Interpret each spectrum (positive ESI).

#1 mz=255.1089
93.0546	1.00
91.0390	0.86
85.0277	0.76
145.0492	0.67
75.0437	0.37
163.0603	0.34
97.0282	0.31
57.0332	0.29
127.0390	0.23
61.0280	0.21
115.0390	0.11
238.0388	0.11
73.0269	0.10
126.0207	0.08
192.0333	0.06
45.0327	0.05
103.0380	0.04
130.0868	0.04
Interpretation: Likely formula C9H18O8 ([M+H]+, ion C9H19O8+). Observed at 18.2 min.
Ranked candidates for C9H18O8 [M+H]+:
- 0.52 OCC(O)COC1OC(CO)C(O)C(O)C1O
- 0.23 2-(alpha-galactosyl)glycerol, OCC(CO)OC1OC(CO)C(O)C(O)C1O
- 0.03 OCC(O)COC1(O)COC(C(O)CO)C1O
- 0.22 not listed
Annotated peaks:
- 163.0603 C6H11O5+ loss of C3H8O3
- 145.0492 C6H9O4+
- 127.0390 C6H7O3+
- 115.0390 C5H7O3+
- 103.0380 C4H7O3+
- 97.0282 C5H5O2+
- 93.0546 C3H9O3+
- 91.0390 C3H7O3+
- 85.0277 C4H5O2+
- 75.0437 C3H7O2+
- 61.0280 C2H5O2+
- 57.0332 C3H5O+
- 45.0327 C2H5O+

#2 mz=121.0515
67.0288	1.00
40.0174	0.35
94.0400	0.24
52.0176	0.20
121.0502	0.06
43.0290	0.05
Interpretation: Neutral formula C5H4N4 ([M+H]+); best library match Purine, SMILES n1cnc2[nH]cnc2c1. (Organoheterocyclic compounds > Imidazopyrimidines). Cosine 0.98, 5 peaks. Observed at 18.3 min.
Annotated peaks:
- 121.0502 precursor
- 94.0400 C4H4N3+ loss of HCN
- 67.0288 C3H3N2+ loss of C2H2N2
- 52.0176 C3H2N+ loss of C2H3N3
- 40.0174 C2H2N+ loss of C3H3N3

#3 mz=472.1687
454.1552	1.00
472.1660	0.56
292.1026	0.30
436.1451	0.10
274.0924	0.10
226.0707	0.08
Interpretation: Likely formula C17H29NO14 ([M+H]+, ion C17H30NO14+). Observed at 18.3 min.
Ranked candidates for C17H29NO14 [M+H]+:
- 0.14 O=C(O)CCC(NCC1(O)OCC(O)C(OC2OC(CO)C(O)C(O)C2O)C1O)C(=O)O
- 0.05 O=C(O)CCC(NCC1(O)OC(CO)C(OC2OC(CO)C(O)C(O)C2O)C1O)C(=O)O (in silico)
- 0.81 not listed
Annotated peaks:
- 472.1660 precursor
- 454.1552 C17H28NO13+ loss of H2O
- 436.1451 C17H26NO12+ loss of 2 H2O
- 292.1026 C11H18NO8+
- 274.0924 C11H16NO7+
- 226.0707 C10H12NO5+

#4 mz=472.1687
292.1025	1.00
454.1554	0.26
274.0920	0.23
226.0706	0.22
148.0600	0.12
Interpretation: Likely formula C17H29NO14 ([M+H]+, ion C17H30NO14+). Observed at 18.3 min.
Ranked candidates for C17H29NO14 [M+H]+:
- 0.14 O=C(O)CCC(NCC1(O)OCC(O)C(OC2OC(CO)C(O)C(O)C2O)C1O)C(=O)O
- 0.05 O=C(O)CCC(NCC1(O)OC(CO)C(OC2OC(CO)C(O)C(O)C2O)C1O)C(=O)O (in silico)
- 0.81 not listed
Annotated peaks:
- 454.1554 C17H28NO13+ loss of H2O
- 292.1025 C11H18NO8+
- 274.0920 C11H16NO7+
- 226.0706 C10H12NO5+
- 148.0600 C5H10NO4+

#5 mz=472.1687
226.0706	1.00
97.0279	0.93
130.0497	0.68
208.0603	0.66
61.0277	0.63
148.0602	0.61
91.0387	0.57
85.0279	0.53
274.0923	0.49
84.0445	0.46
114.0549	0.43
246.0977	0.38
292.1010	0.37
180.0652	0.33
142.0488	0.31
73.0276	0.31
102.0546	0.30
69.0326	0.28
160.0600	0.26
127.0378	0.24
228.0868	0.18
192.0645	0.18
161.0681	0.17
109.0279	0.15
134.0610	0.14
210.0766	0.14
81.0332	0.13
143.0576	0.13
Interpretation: Likely formula C17H29NO14 ([M+H]+, ion C17H30NO14+). Observed at 18.3 min.
Ranked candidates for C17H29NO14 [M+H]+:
- 0.06 O=C(O)CCC(NCC1(O)OCC(O)C(OC2OC(CO)C(O)C(O)C2O)C1O)C(=O)O
- 0.04 O=C(O)CCC(NCC1(O)OC(CO)C(OC2OC(CO)C(O)C(O)C2O)C1O)C(=O)O (in silico)
- 0.03 O=C(O)CCC(NCC(=O)C(O)C(OC1OC(CO)C(O)C(O)C1O)C(O)CO)C(=O)O (in silico)
- 0.87 not listed
Annotated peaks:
- 292.1010 C11H18NO8+
- 274.0923 C11H16NO7+
- 228.0868 C10H14NO5+
- 226.0706 C10H12NO5+
- 208.0603 C10H10NO4+
- 192.0645 C10H10NO3+
- 180.0652 C9H10NO3+
- 160.0600 C6H10NO4+
- 148.0602 C5H10NO4+
- 142.0488 C6H8NO3+
- 130.0497 C5H8NO3+
- 127.0378 C6H7O3+
- 114.0549 C5H8NO2+
- 109.0279 C6H5O2+
- 102.0546 C4H8NO2+
- 97.0279 C5H5O2+
- 91.0387 C3H7O3+
- 85.0279 C4H5O2+
- 84.0445 C4H6NO+
- 81.0332 C5H5O+
- 73.0276 C3H5O2+
- 69.0326 C4H5O+
- 61.0277 C2H5O2+

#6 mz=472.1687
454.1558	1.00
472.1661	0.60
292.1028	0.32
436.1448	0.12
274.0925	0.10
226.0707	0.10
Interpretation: Likely formula C17H29NO14 ([M+H]+, ion C17H30NO14+). Observed at 18.3 min.
Ranked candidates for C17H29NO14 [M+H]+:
- 0.14 O=C(O)CCC(NCC1(O)OCC(O)C(OC2OC(CO)C(O)C(O)C2O)C1O)C(=O)O
- 0.05 O=C(O)CCC(NCC1(O)OC(CO)C(OC2OC(CO)C(O)C(O)C2O)C1O)C(=O)O (in silico)
- 0.81 not listed
Annotated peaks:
- 472.1661 precursor
- 454.1558 C17H28NO13+ loss of H2O
- 436.1448 C17H26NO12+ loss of 2 H2O
- 292.1028 C11H18NO8+
- 274.0925 C11H16NO7+
- 226.0707 C10H12NO5+

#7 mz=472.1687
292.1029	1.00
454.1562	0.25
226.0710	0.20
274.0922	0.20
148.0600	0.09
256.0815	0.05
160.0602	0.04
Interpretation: Likely formula C17H29NO14 ([M+H]+, ion C17H30NO14+). Observed at 18.3 min.
Ranked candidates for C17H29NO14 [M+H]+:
- 0.14 O=C(O)CCC(NCC1(O)OCC(O)C(OC2OC(CO)C(O)C(O)C2O)C1O)C(=O)O
- 0.05 O=C(O)CCC(NCC1(O)OC(CO)C(OC2OC(CO)C(O)C(O)C2O)C1O)C(=O)O (in silico)
- 0.81 not listed
Annotated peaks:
- 454.1562 C17H28NO13+ loss of H2O
- 292.1029 C11H18NO8+
- 274.0922 C11H16NO7+
- 256.0815 C11H14NO6+
- 226.0710 C10H12NO5+
- 160.0602 C6H10NO4+
- 148.0600 C5H10NO4+

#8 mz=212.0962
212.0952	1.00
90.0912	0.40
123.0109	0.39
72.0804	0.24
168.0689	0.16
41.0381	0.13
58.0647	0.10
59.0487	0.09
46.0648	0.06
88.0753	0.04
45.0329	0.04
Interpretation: The ion is C7H18NO4S+. Class: Organic sulfonic acids and derivatives. Observed at 18.4 min.
Annotated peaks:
- 212.0952 precursor
- 168.0689 C5H14NO3S+ loss of C2H4O
- 123.0109 C3H7O3S+ loss of C4H11NO
- 90.0912 C4H12NO+
- 88.0753 C4H10NO+
- 72.0804 C4H10N+
- 59.0487 C3H7O+
- 58.0647 C3H8N+
- 46.0648 C2H8N+
- 45.0329 C2H5O+
- 41.0381 C3H5+

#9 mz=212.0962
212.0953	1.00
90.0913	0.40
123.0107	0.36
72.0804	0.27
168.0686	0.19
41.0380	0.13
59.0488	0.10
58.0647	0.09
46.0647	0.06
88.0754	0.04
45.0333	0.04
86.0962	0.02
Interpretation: The ion is C7H18NO4S+. Class: Organic sulfonic acids and derivatives. Observed at 18.4 min.
Annotated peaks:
- 212.0953 precursor
- 168.0686 C5H14NO3S+ loss of C2H4O
- 123.0107 C3H7O3S+ loss of C4H11NO
- 90.0913 C4H12NO+
- 88.0754 C4H10NO+
- 86.0962 C5H12N+
- 72.0804 C4H10N+
- 59.0488 C3H7O+
- 58.0647 C3H8N+
- 46.0647 C2H8N+
- 45.0333 C2H5O+
- 41.0380 C3H5+

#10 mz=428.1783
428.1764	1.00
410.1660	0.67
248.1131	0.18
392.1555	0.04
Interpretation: Likely formula C16H29NO12 ([M+H]+, ion C16H30NO12+). Observed at 18.5 min.
Ranked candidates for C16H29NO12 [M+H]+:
- 0.06 O=C(O)CCCNCC1(O)OCC(O)C(OC2OC(CO)C(O)C(O)C2O)C1O (in silico)
- 0.04 O=C(O)CCCNCC1(O)OC(CO)C(OC2OC(CO)C(O)C(O)C2O)C1O (in silico)
- 0.90 not listed
Annotated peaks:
- 428.1764 precursor
- 410.1660 C16H28NO11+ loss of H2O
- 392.1555 C16H26NO10+ loss of 2 H2O
- 248.1131 C10H18NO6+

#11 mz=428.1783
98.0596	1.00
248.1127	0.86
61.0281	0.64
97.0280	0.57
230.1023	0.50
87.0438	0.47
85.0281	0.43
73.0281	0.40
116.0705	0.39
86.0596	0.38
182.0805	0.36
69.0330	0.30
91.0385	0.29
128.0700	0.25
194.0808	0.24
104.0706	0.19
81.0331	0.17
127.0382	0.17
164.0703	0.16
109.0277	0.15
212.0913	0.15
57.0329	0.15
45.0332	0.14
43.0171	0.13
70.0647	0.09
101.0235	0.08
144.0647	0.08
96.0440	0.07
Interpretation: Likely formula C16H29NO12 ([M+H]+, ion C16H30NO12+). Observed at 18.5 min.
Annotated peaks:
- 248.1127 C10H18NO6+
- 230.1023 C10H16NO5+
- 212.0913 C10H14NO4+
- 194.0808 C10H12NO3+
- 182.0805 C9H12NO3+
- 164.0703 C9H10NO2+
- 144.0647 C6H10NO3+
- 128.0700 C6H10NO2+
- 127.0382 C6H7O3+
- 116.0705 C5H10NO2+
- 109.0277 C6H5O2+
- 104.0706 C4H10NO2+
- 101.0235 C4H5O3+
- 98.0596 C5H8NO+
- 97.0280 C5H5O2+
- 96.0440 C5H6NO+
- 91.0385 C3H7O3+
- 87.0438 C4H7O2+
- 86.0596 C4H8NO+
- 85.0281 C4H5O2+
- 81.0331 C5H5O+
- 73.0281 C3H5O2+
- 70.0647 C4H8N+
- 69.0330 C4H5O+
- 61.0281 C2H5O2+
- 57.0329 C3H5O+
- 45.0332 C2H5O+
- 43.0171 C2H3O+

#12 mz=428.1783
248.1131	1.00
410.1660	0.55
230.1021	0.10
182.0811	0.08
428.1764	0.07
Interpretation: Likely formula C16H29NO12 ([M+H]+, ion C16H30NO12+). Observed at 18.5 min.
Ranked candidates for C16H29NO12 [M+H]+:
- 0.06 O=C(O)CCCNCC1(O)OCC(O)C(OC2OC(CO)C(O)C(O)C2O)C1O (in silico)
- 0.04 O=C(O)CCCNCC1(O)OC(CO)C(OC2OC(CO)C(O)C(O)C2O)C1O (in silico)
- 0.90 not listed
Annotated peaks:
- 428.1764 precursor
- 410.1660 C16H28NO11+ loss of H2O
- 248.1131 C10H18NO6+
- 230.1021 C10H16NO5+
- 182.0811 C9H12NO3+

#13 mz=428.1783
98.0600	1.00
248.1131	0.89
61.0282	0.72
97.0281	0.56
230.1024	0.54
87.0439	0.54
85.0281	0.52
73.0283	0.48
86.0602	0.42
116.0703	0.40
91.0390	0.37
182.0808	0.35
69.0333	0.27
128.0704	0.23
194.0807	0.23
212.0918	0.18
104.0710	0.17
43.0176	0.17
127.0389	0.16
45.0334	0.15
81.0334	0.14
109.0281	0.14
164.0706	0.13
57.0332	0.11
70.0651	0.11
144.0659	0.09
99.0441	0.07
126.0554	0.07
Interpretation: Likely formula C16H29NO12 ([M+H]+, ion C16H30NO12+). Observed at 18.5 min.
Annotated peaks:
- 248.1131 C10H18NO6+
- 230.1024 C10H16NO5+
- 212.0918 C10H14NO4+
- 194.0807 C10H12NO3+
- 182.0808 C9H12NO3+
- 164.0706 C9H10NO2+
- 144.0659 C6H10NO3+
- 128.0704 C6H10NO2+
- 127.0389 C6H7O3+
- 126.0554 C6H8NO2+
- 116.0703 C5H10NO2+
- 109.0281 C6H5O2+
- 104.0710 C4H10NO2+
- 99.0441 C5H7O2+
- 98.0600 C5H8NO+
- 97.0281 C5H5O2+
- 91.0390 C3H7O3+
- 87.0439 C4H7O2+
- 86.0602 C4H8NO+
- 85.0281 C4H5O2+
- 81.0334 C5H5O+
- 73.0283 C3H5O2+
- 70.0651 C4H8N+
- 69.0333 C4H5O+
- 61.0282 C2H5O2+
- 57.0332 C3H5O+
- 45.0334 C2H5O+
- 43.0176 C2H3O+

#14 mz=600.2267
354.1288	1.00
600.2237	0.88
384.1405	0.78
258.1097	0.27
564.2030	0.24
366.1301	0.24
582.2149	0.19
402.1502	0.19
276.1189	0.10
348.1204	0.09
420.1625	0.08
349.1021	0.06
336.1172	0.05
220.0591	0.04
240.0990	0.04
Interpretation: Unassigned. Observed at 18.7 min.

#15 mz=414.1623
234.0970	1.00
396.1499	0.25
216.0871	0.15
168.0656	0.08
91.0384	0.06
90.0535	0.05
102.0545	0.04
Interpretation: Likely formula C15H27NO12 ([M+H]+, ion C15H28NO12+). Observed at 18.8 min.
Annotated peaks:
- 396.1499 C15H26NO11+ loss of H2O
- 234.0970 C9H16NO6+
- 168.0656 C8H10NO3+
- 102.0545 C4H8NO2+
- 91.0384 C3H7O3+

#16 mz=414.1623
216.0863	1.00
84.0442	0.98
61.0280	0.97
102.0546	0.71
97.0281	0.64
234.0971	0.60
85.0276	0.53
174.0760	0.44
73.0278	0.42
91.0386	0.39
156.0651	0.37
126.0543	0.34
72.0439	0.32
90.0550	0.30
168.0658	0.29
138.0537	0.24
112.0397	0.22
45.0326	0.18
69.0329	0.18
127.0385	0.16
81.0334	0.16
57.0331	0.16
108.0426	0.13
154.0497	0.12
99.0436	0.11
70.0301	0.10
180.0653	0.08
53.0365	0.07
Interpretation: Likely formula C15H27NO12 ([M+H]+, ion C15H28NO12+). Observed at 18.8 min.
Annotated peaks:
- 234.0971 C9H16NO6+
- 216.0863 C9H14NO5+
- 180.0653 C9H10NO3+
- 174.0760 C7H12NO4+
- 168.0658 C8H10NO3+
- 156.0651 C7H10NO3+
- 154.0497 C7H8NO3+
- 138.0537 C7H8NO2+
- 127.0385 C6H7O3+
- 126.0543 C6H8NO2+
- 112.0397 C5H6NO2+
- 102.0546 C4H8NO2+
- 99.0436 C5H7O2+
- 97.0281 C5H5O2+
- 91.0386 C3H7O3+
- 90.0550 C3H8NO2+
- 85.0276 C4H5O2+
- 84.0442 C4H6NO+
- 81.0334 C5H5O+
- 73.0278 C3H5O2+
- 72.0439 C3H6NO+
- 69.0329 C4H5O+
- 61.0280 C2H5O2+
- 57.0331 C3H5O+
- 45.0326 C2H5O+

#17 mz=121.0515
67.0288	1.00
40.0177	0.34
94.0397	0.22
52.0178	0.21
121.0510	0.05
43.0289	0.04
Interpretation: [M+H]+ of Purine (C5H4N4); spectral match. c1ncc2nc[nH]c2n1 Stereochemistry is not determined. Class: Organoheterocyclic compounds > Imidazopyrimidines. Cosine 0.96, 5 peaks. Observed at 18.8 min.
Annotated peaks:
- 121.0510 precursor
- 94.0397 C4H4N3+ loss of HCN
- 67.0288 C3H3N2+ loss of C2H2N2
- 52.0178 C3H2N+ loss of C2H3N3
- 40.0177 C2H2N+ loss of C3H3N3

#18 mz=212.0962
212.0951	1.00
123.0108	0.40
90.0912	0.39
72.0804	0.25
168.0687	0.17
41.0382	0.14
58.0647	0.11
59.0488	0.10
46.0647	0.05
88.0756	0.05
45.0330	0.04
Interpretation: The ion is C7H18NO4S+. Class: Organic sulfonic acids and derivatives. Observed at 19.0 min.
Annotated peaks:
- 212.0951 precursor
- 168.0687 C5H14NO3S+ loss of C2H4O
- 123.0108 C3H7O3S+ loss of C4H11NO
- 90.0912 C4H12NO+
- 88.0756 C4H10NO+
- 72.0804 C4H10N+
- 59.0488 C3H7O+
- 58.0647 C3H8N+
- 46.0647 C2H8N+
- 45.0330 C2H5O+
- 41.0382 C3H5+

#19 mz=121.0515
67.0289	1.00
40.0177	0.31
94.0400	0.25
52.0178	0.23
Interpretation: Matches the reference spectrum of Purine. Formula C5H4N4, ion [M+H]+, structure c1nc2cncnc2[nH]1. (Imidazopyrimidines). Observed at 19.0 min.
Annotated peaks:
- 94.0400 C4H4N3+ loss of HCN
- 67.0289 C3H3N2+ loss of C2H2N2
- 52.0178 C3H2N+ loss of C2H3N3
- 40.0177 C2H2N+ loss of C3H3N3

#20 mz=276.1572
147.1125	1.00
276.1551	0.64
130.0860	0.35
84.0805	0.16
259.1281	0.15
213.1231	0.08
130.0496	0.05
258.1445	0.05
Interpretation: Level 2: C11H21N3O5 | [M+H]+ | NC(CCCCNC(=O)CCC(N)C(=O)O)C(=O)O No standard was run, so an isomer is possible. Compound class: Organic acids and derivatives > Carboxylic acids and derivatives. Observed at 19.0 min.
Annotated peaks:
- 276.1551 precursor
- 259.1281 C11H19N2O5+ loss of NH3
- 258.1445 C11H20N3O4+ loss of H2O
- 213.1231 C10H17N2O3+ loss of CH5NO2
- 147.1125 C6H15N2O2+
- 130.0860 C6H12NO2+
- 130.0496 C5H8NO3+
- 84.0805 C5H10N+

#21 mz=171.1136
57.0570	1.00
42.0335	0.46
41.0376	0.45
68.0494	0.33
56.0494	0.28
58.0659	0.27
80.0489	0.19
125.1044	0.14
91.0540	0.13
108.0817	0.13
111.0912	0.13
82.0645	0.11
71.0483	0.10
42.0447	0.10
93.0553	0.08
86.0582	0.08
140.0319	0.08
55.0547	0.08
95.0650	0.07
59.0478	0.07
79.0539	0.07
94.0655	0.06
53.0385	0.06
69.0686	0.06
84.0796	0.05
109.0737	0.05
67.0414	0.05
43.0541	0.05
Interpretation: The ion is C8H15N2O2+. Observed at 19.0 min.
Annotated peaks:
- 111.0912 C6H11N2+ loss of C2H4O2
- 94.0655 C6H8N+ loss of C2H7NO2
- 91.0540 C7H7+ loss of CH8N2O2
- 84.0796 C5H10N+ loss of C3H5NO2
- 82.0645 C5H8N+ loss of C3H7NO2
- 80.0489 C5H6N+ loss of C3H9NO2
- 79.0539 C6H7+ loss of C2H8N2O2
- 71.0483 C4H7O+
- 68.0494 C4H6N+
- 58.0659 C3H8N+
- 56.0494 C3H6N+
- 55.0547 C4H7+
- 53.0385 C4H5+
- 43.0541 C3H7+
- 42.0335 C2H4N+
- 41.0376 C3H5+

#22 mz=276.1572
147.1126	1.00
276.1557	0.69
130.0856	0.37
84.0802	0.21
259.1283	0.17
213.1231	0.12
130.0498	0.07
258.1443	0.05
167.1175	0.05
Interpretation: [M+H]+ of C11H21N3O5; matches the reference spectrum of NC(CCCCNC(=O)CCC(N)C(=O)O)C(=O)O. A positional isomer or stereoisomer could give the same spectrum. (Carboxylic acids and derivatives). Observed at 19.1 min.
Annotated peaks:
- 276.1557 precursor
- 259.1283 C11H19N2O5+ loss of NH3
- 258.1443 C11H20N3O4+ loss of H2O
- 213.1231 C10H17N2O3+ loss of CH5NO2
- 167.1175 C9H15N2O+
- 147.1126 C6H15N2O2+
- 130.0856 C6H12NO2+
- 130.0498 C5H8NO3+
- 84.0802 C5H10N+

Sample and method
Source: Mus musculus
Acquired on: Agilent 6545 series quadrupole
This injection: strain: C57BL/6; mouse group: B; time: day 9; material: feces
Dataset: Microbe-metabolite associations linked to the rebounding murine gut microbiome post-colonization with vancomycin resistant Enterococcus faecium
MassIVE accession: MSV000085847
